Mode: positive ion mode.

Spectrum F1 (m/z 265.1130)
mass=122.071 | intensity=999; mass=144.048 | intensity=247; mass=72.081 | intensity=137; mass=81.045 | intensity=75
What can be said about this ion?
Composition C12H17N4OS+; not identified further. Likely class: Diazines. RT = 1.0 min

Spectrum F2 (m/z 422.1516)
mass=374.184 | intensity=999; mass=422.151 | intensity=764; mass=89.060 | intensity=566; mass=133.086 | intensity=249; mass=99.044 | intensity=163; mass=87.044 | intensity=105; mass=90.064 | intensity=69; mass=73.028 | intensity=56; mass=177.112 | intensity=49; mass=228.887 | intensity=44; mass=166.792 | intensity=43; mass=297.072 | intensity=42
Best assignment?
Best structure, with high confidence: Quetiapine Sulfoxide, [O-][S+]1c2ccccc2N=C(N2CCN(CCOCCO)CC2)c2ccccc21 (C21H25N3O3S, [M+Na]+). Likely class: Benzothiazepines. Another ion of the same compound would help confirm this. RT = 1.4 min

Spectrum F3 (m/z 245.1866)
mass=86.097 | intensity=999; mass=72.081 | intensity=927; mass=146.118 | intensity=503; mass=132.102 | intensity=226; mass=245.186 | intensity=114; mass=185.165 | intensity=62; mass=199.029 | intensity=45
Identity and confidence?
Main product ions: 185.165 C10H21N2O+, 146.118 C7H16NO2+, 132.102 C6H14NO2+, 86.097 C5H12N+, 72.081 C4H10N+. C12H25N2O3+; most likely C12H24N2O3 as [M+H]+. No structure assigned. Likely class: Carboxylic acids and derivatives. RT = 1.0 min

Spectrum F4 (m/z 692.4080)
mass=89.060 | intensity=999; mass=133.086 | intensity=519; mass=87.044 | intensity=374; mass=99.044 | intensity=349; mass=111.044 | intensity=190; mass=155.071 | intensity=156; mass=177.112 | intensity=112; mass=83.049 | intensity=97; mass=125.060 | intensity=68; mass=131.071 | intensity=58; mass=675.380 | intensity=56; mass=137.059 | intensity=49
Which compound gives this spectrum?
C30H62NO16+; most likely C30H58O16 as [M+NH4]+. No structure assigned. RT = 1.1 min

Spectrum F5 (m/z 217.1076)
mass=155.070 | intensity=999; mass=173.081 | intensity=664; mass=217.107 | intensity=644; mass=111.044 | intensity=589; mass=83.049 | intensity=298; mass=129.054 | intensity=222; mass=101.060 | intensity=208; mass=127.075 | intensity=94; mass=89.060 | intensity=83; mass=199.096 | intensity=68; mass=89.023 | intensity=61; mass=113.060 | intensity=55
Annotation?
Composition C10H17O5+; not identified further. RT = 1.3 min

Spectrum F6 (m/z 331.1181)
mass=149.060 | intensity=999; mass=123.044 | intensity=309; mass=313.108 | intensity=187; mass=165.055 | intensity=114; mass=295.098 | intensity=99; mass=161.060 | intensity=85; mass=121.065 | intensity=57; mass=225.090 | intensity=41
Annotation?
C18H19O6+; most likely C18H18O6 as [M+H]+. No structure assigned. Likely class: Furanoid lignans. RT = 1.2 min.
Chance of each structure for C18H18O6 [M+H]+: 3,4-bis[(3,4-dihydroxyphenyl)methyl]oxolan-2-one, O=C1OCC(Cc2ccc(O)c(O)c2)C1Cc1ccc(O)c(O)c1: 0.13; O=C1OCC(Cc2cc(O)cc(O)c2)C1Cc1cc(O)cc(O)c1 (in silico): 0.06; something else: 0.81

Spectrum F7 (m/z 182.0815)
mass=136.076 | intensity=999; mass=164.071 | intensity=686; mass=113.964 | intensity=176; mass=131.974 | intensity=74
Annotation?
C9H12NO3+; most likely C9H11NO3 as [M+H]+. No structure assigned. RT = 1.3 min

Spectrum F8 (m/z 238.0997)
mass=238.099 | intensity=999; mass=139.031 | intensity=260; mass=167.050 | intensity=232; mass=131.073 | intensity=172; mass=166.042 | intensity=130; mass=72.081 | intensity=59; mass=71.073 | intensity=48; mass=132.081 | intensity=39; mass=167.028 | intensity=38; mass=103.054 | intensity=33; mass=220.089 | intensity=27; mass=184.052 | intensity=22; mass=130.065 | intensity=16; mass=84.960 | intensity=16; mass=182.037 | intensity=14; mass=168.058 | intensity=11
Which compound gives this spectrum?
Main product ions: 220.089 C13H15ClN+, 166.042 C9H9ClN+, 139.031 C8H8Cl+, 132.081 C9H10N+, 103.054 C8H7+, 72.081 C4H10N+. Composition C13H17ClNO+; not identified further. Likely class: Oxazinanes. RT = 1.2 min

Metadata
The study covers: Homo sapiens, Solanum lycopersicum
Mass spectrometer: Q Exactive
Preparation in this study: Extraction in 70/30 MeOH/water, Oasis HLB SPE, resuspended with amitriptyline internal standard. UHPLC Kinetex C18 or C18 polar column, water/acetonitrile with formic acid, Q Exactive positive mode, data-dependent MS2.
Study design: Benchmark dataset of mixtures of four extracts (human serum reference material, two human fecal samples, tomato seedling) combined at defined ratios. Runs were acquired on a Q Exactive under three chromatographic conditions to test ordination methods on gradients of sample proportions.
Run details: method: C18-RTshift chromatography, positive mode, Q Exactive; extract: 70/30 methanol/water, SPE; group: mixture percent fecal 1_fecal 2_tomato_serum: 0_50_0_50; material: mixture of extracts
Study: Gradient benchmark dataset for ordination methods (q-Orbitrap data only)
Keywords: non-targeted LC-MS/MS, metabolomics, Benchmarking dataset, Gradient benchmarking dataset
